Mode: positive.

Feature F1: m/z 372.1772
70.066,"7"  84.045,"69" [C4H6NO+]  84.081,"8" [C5H10N+]  86.097,"60" [C5H12N+]  102.056,"25" [C4H8NO2+]  110.071,"6" [C5H8N3+]  127.085,"4"  129.067,"15"  129.102,"31" [C6H13N2O+]  130.050,"46" [C5H8NO3+]  141.066,"14" [C6H9N2O2+]  148.060,"62" [C5H10NO4+]  152.105,"6"  155.082,"7" [C7H11N2O2+]  156.078,"5"  197.129,"100" [C10H17N2O2+]  198.134,"7"  225.121,"5"  239.149,"5" [C10H23O6+]  240.136,"5"  261.143,"4"  294.958,"6"
Annotation: Likely formula C16H25N3O7 ([M+H]+, ion C16H26N3O7+). Class: Polypeptides. Retention time: 2.2 min.
Ranked candidates: CC(C)CC(NC(=O)C1CCC(=O)N1)C(=O)NC(CCC(=O)O)C(=O)O as [M+H]+ (in silico) (0.15); Glu-Leu-Glu, CC(C)CC(NC(=O)C(N)CCC(=O)O)C(=O)NC(CCC(=O)O)C(=O)O as [M+H-H2O]+ (0.10); not listed (0.75)

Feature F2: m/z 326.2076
70.067,"37"  86.096,"24" [C5H12N+]  91.056,"7"  116.071,"61" [C5H10NO2+]  120.080,"12" [C8H10N+]  127.089,"14"  141.103,"29" [C7H13N2O+]  168.916,"8"  169.097,"16" [C8H13N2O2+]  183.122,"8"  183.149,"9" [C10H19N2O+]  186.125,"18"  186.926,"15"  188.925,"8"  195.080,"11"  200.151,"23"  213.087,"25" [C9H13N2O4+]  213.124,"100" [C10H17N2O3+]  214.125,"10"  246.932,"7"  272.136,"41"  273.142,"15"
Annotation: Likely formula C16H27N3O4 ([M+H]+, ion C16H28N3O4+). Class: Polypeptides. Retention time: 1.1 min.
Ranked candidates for C16H27N3O4 [M+H]+: Leu-Pro-Pro, CC(C)CC(N)C(=O)N1CCCC1C(=O)N1CCCC1C(=O)O (0.49); Ile-Pro-Pro, CCC(C)C(N)C(=O)N1CCCC1C(=O)N1CCCC1C(=O)O (0.32); not listed (0.19)

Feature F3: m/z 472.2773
70.066,"11" [C4H8N+]  86.061,"44" [C4H8NO+]  86.096,"20" [C5H12N+]  116.071,"7" [C5H10NO2+]  120.079,"8"  129.100,"8"  132.100,"4"  136.075,"5"  143.081,"45" [C6H11N2O2+]  143.118,"23" [C7H15N2O+]  144.082,"4" [C10H10N+]  155.083,"4" [C7H11N2O2+]  169.133,"5" [C9H17N2O+]  171.077,"43" [C7H11N2O3+]  172.082,"6"  189.124,"16" [C8H17N2O3+]  213.125,"9"  227.106,"4" [C15H15O2+]  229.153,"8"  243.137,"5"  302.172,"100" [C13H24N3O5+]  303.175,"15"
Annotation: Likely formula C21H37N5O7 ([M+H]+, ion C21H38N5O7+). Class: Carboxylic acids and derivatives. Retention time: 2.9 min.

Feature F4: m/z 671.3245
70.066,"6" [C4H8N+]  116.071,"4"  126.057,"3"  129.101,"3"  171.079,"4"  195.114,"4"  199.072,"4"  213.124,"6" [C10H17N2O3+]  227.102,"10" [C8H13N5O3+•]  243.136,"3"  296.122,"7"  324.158,"9"  342.165,"7"  358.197,"22"  359.202,"5"  437.237,"4" [C16H33N6O8+]  455.251,"100"  456.253,"22"  457.256,"4"  671.325,"3" [C29H47N6O12+ (precursor)]
Annotation: Likely formula C29H46N6O12 ([M+H]+, ion C29H47N6O12+). Class: Polypeptides. Retention time: 2.7 min.

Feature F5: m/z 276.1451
72.082,"13" [C4H10N+]  84.081,"9" [C5H10N+]  86.097,"28" [C5H12N+]  87.032,"22"  88.040,"8" [C3H6NO2+]  97.027,"11"  98.096,"11" [C6H12N+]  99.044,"7" [C5H7O2+]  111.047,"8"  112.040,"16" [C5H6NO2+]  128.108,"8" [C7H14NO+]  129.102,"10"  138.055,"7" [C7H8NO2+]  140.109,"7"  143.058,"11"  161.068,"34"  164.107,"10" [C10H14NO+]  210.112,"7"  212.128,"29" [C11H18NO3+ loss of CH2O2 + H2O]  230.139,"100" [C11H20NO4+ loss of CH2O2]  258.133,"16" [C12H20NO5+ loss of H2O]  276.149,"7"
Annotation: The ion is C12H22NO6+. Class: Carboxylic acids and derivatives. Retention time: 0.4 min.

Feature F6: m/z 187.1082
68.051,"5" [C4H6N+]  70.066,"100" [C4H8N+]  79.024,"5"  80.053,"5"  82.066,"5" [C5H8N+]  84.044,"5" [C4H6NO+]  86.061,"17" [C4H8NO+]  92.057,"5"  98.060,"7" [C5H8NO+ loss of C3H7NO2]  114.054,"5"  116.070,"100" [C5H10NO2+ loss of C3H5NO]  117.074,"5"  124.988,"5"  134.922,"10"  141.100,"5"  151.921,"5"  157.098,"11" [C7H13N2O2+ loss of CH2O]  185.092,"18"
Annotation: Likely formula C8H14N2O3 ([M+H]+, ion C8H15N2O3+). Class: Carboxylic acids and derivatives. Retention time: 0.3 min.
Ranked candidates for C8H14N2O3 [M+H]+: Alanyl-proline, CC(N)C(=O)N1CCCC1C(=O)O (0.32); not listed (0.68)

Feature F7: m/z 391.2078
116.070,"9" [C5H10NO2+]  120.080,"5" [C8H10N+]  122.097,"4"  129.065,"4" [C5H9N2O2+]  129.102,"4"  136.082,"5"  164.108,"14"  194.085,"5"  194.120,"4"  212.128,"16" [C11H18NO3+]  229.154,"6" [C11H21N2O3+]  230.139,"100" [C11H20NO4+]  231.141,"14"  242.102,"5" [C11H16NO5+]  244.168,"8"  248.148,"4"  255.170,"7"  307.165,"28" [C16H23N2O4+ loss of CH8O4]  308.171,"8"  355.187,"24" [C17H27N2O6+ loss of 2 H2O]  356.190,"5"  373.191,"4"
Annotation: Likely formula C17H30N2O8 ([M+H]+, ion C17H31N2O8+). Class: Carboxylic acids and derivatives. Retention time: 1.2 min.
Ranked candidates for C17H30N2O8 [M+H]+: CC(C)CC(NCC(=O)C(O)C(O)C(O)CO)C(=O)N1CCCC1C(=O)O (in silico) (0.17); CCC(C)C(NCC(=O)C(O)C(O)C(O)CO)C(=O)N1CCCC1C(=O)O (in silico) (0.03); not listed (0.80)

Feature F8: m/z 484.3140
70.066,"21" [C4H8N+]  86.097,"20" [C5H12N+]  110.071,"8" [C5H8N3+]  116.071,"10" [C5H10NO2+]  120.082,"7"  127.087,"31" [C6H11N2O+]  129.103,"13" [C6H13N2O+]  155.082,"56" [C7H11N2O2+]  169.133,"12" [C9H17N2O+]  171.078,"6"  185.166,"26" [C10H21N2O+]  197.130,"7" [C10H17N2O2+]  213.163,"7"  215.138,"100"  216.142,"14"  226.153,"8"  229.152,"6"  255.138,"6" [C17H19O2+]  272.162,"43"  273.164,"10"  481.262,"37"  482.263,"10"
Annotation: Likely formula C23H41N5O6 ([M+H]+, ion C23H42N5O6+). Retention time: 2.8 min.
Ranked candidates for C23H41N5O6 [M+H]+: CC(C)CC(NC(=O)C(N)C(C)C)C(=O)NCC(=O)N1CCCC1C(=O)NC(C(=O)O)C(C)C (0.47); CCC(C)C(NC(=O)C(N)C(C)C)C(=O)NCC(=O)N1CCCC1C(=O)NC(C(=O)O)C(C)C (in silico) (0.04); CCC(C)C(N)C(=O)NC(C(=O)NCC(=O)N1CCCC1C(=O)NC(C(=O)O)C(C)C)C(C)C (in silico) (0.04); not listed (0.45)

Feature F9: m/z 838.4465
155.084,"14"  213.086,"13" [C7H11N5O3+•]  213.125,"25"  217.134,"19" [C13H17N2O+]  226.118,"12" [C10H16N3O3+]  229.156,"13"  230.115,"61"  245.125,"12"  252.138,"16" [C15H16N4+•]  337.224,"77" [C17H29N4O3+]  365.220,"96"  366.220,"26"  428.223,"12"  497.274,"13"  508.272,"15"  577.292,"23" [C33H41N2O7+]  594.327,"100"  595.328,"43"  596.325,"13"  609.344,"26"  610.336,"15"  838.447,"94" [C41H60N9O10+ (precursor)]
Annotation: Likely formula C41H59N9O10 ([M+H]+, ion C41H60N9O10+). Class: Peptidomimetics. Retention time: 3.0 min.
Ranked candidates for C41H59N9O10 [M+H]+: CCC(C)C(NC(=O)C1CCCN1C(=O)CNC(=O)C1CCCN1C(=O)C(Cc1ccccc1)NC(=O)C1CCCN1)C(=O)N1CCCC1C(=O)NC(CC(N)=O)C(=O)O (0.52); CC(C)CC(NC(=O)C1CCCN1C(=O)CNC(=O)C1CCCN1C(=O)C(Cc1ccccc1)NC(=O)C1CCCN1)C(=O)N1CCCC1C(=O)NC(CC(N)=O)C(=O)O (in silico) (0.05); not listed (0.43)

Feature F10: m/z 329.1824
70.066,"10" [C4H8N+]  72.082,"15"  91.055,"7" [C7H7+]  98.024,"10" [C4H4NO2+]  103.054,"8" [C8H7+]  116.071,"48" [C5H10NO2+]  117.072,"9"  120.081,"35" [C8H10N+]  124.076,"12" [C7H10NO+]  127.087,"70" [C6H11N2O+]  132.082,"39" [C9H10N+]  141.103,"83" [C7H13N2O+]  152.070,"10"  161.069,"10"  166.086,"9"  169.098,"36" [C8H13N2O2+]  186.124,"100" [C8H16N3O2+]  187.127,"10"  244.096,"8"  264.124,"37"  292.117,"18"  310.130,"8"
Annotation: Likely formula C14H24N4O5 ([M+H]+, ion C14H25N4O5+). Class: Carboxylic acids and derivatives. Retention time: 0.6 min.
Ranked candidates for C14H24N4O5 [M+H]+: Asn-Val-Pro, CC(C)C(NC(=O)C(N)CC(N)=O)C(=O)N1CCCC1C(=O)O (0.41); not listed (0.59)

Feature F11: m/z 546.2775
72.082,"8" [C4H10N+]  86.097,"76" [C5H12N+]  87.101,"6"  102.056,"7" [C4H8NO2+]  141.065,"13" [C6H9N2O2+]  148.060,"26" [C5H10NO4+]  159.077,"41" [C6H11N2O3+]  160.080,"5"  185.165,"24" [C10H21N2O+]  187.072,"100" [C7H11N2O4+]  213.161,"21"  226.120,"8"  247.129,"62" [C10H19N2O5+]  248.131,"7"  258.109,"5" [C10H16N3O5+]  272.162,"17" [C12H22N3O4+]  300.156,"73" [C13H22N3O5+]  301.158,"12"  360.212,"6"  371.229,"6"  373.171,"11"  399.221,"10"
Annotation: Likely formula C23H39N5O10 ([M+H]+, ion C23H40N5O10+). Retention time: 2.2 min.

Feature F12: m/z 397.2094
70.066,"62" [C4H8N+]  71.069,"11"  84.045,"12" [C4H6NO+]  86.098,"14"  110.072,"34"  113.071,"10" [C5H9N2O+]  116.072,"22"  127.086,"18" [C6H11N2O+]  129.102,"13" [C6H13N2O+]  141.067,"19" [C6H9N2O2+]  155.082,"21" [C7H11N2O2+]  166.061,"8" [C7H8N3O2+]  169.061,"16" [C7H9N2O3+]  183.076,"17" [C8H11N2O3+]  183.151,"50"  184.153,"9"  213.124,"13" [C10H17N2O3+]  229.156,"100" [C11H21N2O3+]  230.158,"20"  266.116,"38" [C14H18O5+•]  269.109,"12"  351.206,"14"
Annotation: Likely formula C18H28N4O6 ([M+H]+, ion C18H29N4O6+). Class: Polypeptides. Retention time: 2.6 min.
Ranked candidates for C18H28N4O6 [M+H]+: CCC(C)C(NC(=O)C1CCCN1C(=O)CNC(=O)C1CCC(=O)N1)C(=O)O (in silico) (0.12); CC(C)CC(NC(=O)C1CCCN1C(=O)CNC(=O)C1CCC(=O)N1)C(=O)O (in silico) (0.06); not listed (0.82)

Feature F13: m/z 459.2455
70.066,"16" [C4H8N+]  86.096,"9" [C5H12N+]  102.055,"9" [C4H8NO2+]  129.067,"5"  129.102,"4"  130.049,"4"  170.118,"5" [C9H16NO2+]  187.072,"3"  197.130,"6"  203.103,"3"  215.139,"37" [C10H19N2O3+]  216.143,"5"  217.119,"100" [C9H17N2O4+]  218.122,"10"
Annotation: The ion is C20H35N4O8+. Class: Polypeptides. Retention time: 1.9 min.

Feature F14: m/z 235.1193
70.066,"3" [C4H8N+]  81.045,"3" [C4H5N2+]  82.053,"9"  83.061,"6" [C4H7N2+]  93.046,"6" [C5H5N2+]  110.071,"100" [C5H8N3+]  111.074,"4"  121.039,"4" [C6H5N2O+]  154.074,"6"  162.103,"13" [C9H12N3+ loss of C2H3NO2]  166.062,"3" [C7H8N3O2+ loss of C4H7N]  207.124,"6" [C10H15N4O+ loss of CO]  217.109,"8" [C11H13N4O+ loss of H2O]  235.119,"45" [C11H15N4O2+ (precursor)]
Annotation: Level 2: Cyclo(his-pro) | C11H14N4O2 | [M+H]+ | O=C1NC(Cc2cnc[nH]2)C(=O)N2CCCC12. Belongs to Carboxylic acids and derivatives. Retention time: 0.3 min.

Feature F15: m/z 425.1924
110.071,"7"  116.071,"15" [C5H10NO2+]  120.081,"16" [C8H10N+]  132.082,"5"  144.081,"6" [C10H10N+]  162.091,"8" [C10H12NO+]  171.081,"5" [C12H11O+]  198.091,"16" [C13H12NO+]  228.102,"7" [C14H14NO2+]  246.112,"18" [C14H16NO3+]  247.118,"8"  263.139,"15" [C14H19N2O3+]  264.124,"100" [C14H18NO4+]  265.126,"17"  282.133,"6" [C14H20NO5+]  289.155,"11" [C16H21N2O3+]  341.150,"59" [C19H21N2O4+ loss of CH8O4]  342.153,"10"  371.162,"7"  389.171,"51" [C20H25N2O6+ loss of 2 H2O]  390.175,"13"  407.185,"8"
Annotation: Likely formula C20H28N2O8 ([M+H]+, ion C20H29N2O8+). Class: Carboxylic acids and derivatives. Retention time: 2.5 min.
Ranked candidates for C20H28N2O8 [M+H]+: O=C(CNC(Cc1ccccc1)C(=O)N1CCCC1C(=O)O)C(O)C(O)C(O)CO (in silico) (0.19); O=C(O)C1CCCN1C(=O)C(Cc1ccccc1)NCC1(O)OC(CO)C(O)C1O (in silico) (0.04); not listed (0.77)

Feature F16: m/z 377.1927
70.066,"4"  72.081,"6" [C4H10N+]  86.096,"6" [C5H12N+]  102.054,"3"  110.072,"4"  114.091,"4"  116.070,"10" [C5H10NO2+]  136.076,"4" [C8H10NO+]  150.092,"16" [C9H12NO+]  154.088,"4"  180.103,"8" [C10H14NO2+]  198.113,"17" [C10H16NO3+]  199.120,"6"  215.139,"6" [C10H19N2O3+]  216.123,"100" [C10H18NO4+]  217.126,"8"  234.134,"9" [C10H20NO5+]  242.101,"7"  293.149,"29" [C15H21N2O4+ loss of CH8O4]  294.154,"5"  341.172,"23" [C16H25N2O6+ loss of 2 H2O]  359.181,"5" [C16H27N2O7+ loss of H2O]
Annotation: Likely formula C16H28N2O8 ([M+H]+, ion C16H29N2O8+). Class: Carboxylic acids and derivatives. Retention time: 0.7 min.
Ranked candidates for C16H28N2O8 [M+H]+: CC(C)C(NCC(=O)C(O)C(O)C(O)CO)C(=O)N1CCCC1C(=O)O (in silico) (0.14); not listed (0.86)

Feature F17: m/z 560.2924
70.066,"12"  86.061,"3"  86.097,"11" [C5H12N+]  116.071,"5" [C5H10NO2+]  120.080,"3"  127.087,"4"  129.102,"11" [C6H13N2O+]  143.082,"3"  155.082,"6" [C7H11N2O2+]  168.065,"4" [C8H10NO3+]  171.076,"9" [C7H11N2O3+]  185.093,"4"  203.103,"37" [C8H15N2O4+]  204.107,"3"  217.118,"100" [C9H17N2O4+]  218.122,"11"  230.148,"4"  231.098,"51" [C9H15N2O5+]  232.098,"5" [C13H14NO3+]  260.126,"4"  330.203,"8" [C15H28N3O5+]  344.182,"4" [C15H26N3O6+]
Annotation: Likely formula C24H41N5O10 ([M+H]+, ion C24H42N5O10+). Class: Polypeptides. Retention time: 2.5 min.
Ranked candidates for C24H41N5O10 [M+H]+: CCC(C)C(NC(=O)C(CCC(=O)O)NC(=O)C(N)C(C)O)C(=O)N1CCCC1C(=O)NC(C(=O)O)C(C)O (in silico) (0.12); CC(C)CC(NC(=O)C(CCC(=O)O)NC(=O)C(N)C(C)O)C(=O)N1CCCC1C(=O)NC(C(=O)O)C(C)O (in silico) (0.07); not listed (0.81)

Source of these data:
Species: Bacteroides vulgatus
MS platform: impact HD
Material: bacterial culture
Extract: methanol-water (1:1)
Setting: anaerobic
Treatment: no compound mix (control)
Time: 48 h
Strain: ATCC 8482
Medium: diluted BHI
Study: Human Gut Bacteria Pilot Biotransformation 48h
Keywords: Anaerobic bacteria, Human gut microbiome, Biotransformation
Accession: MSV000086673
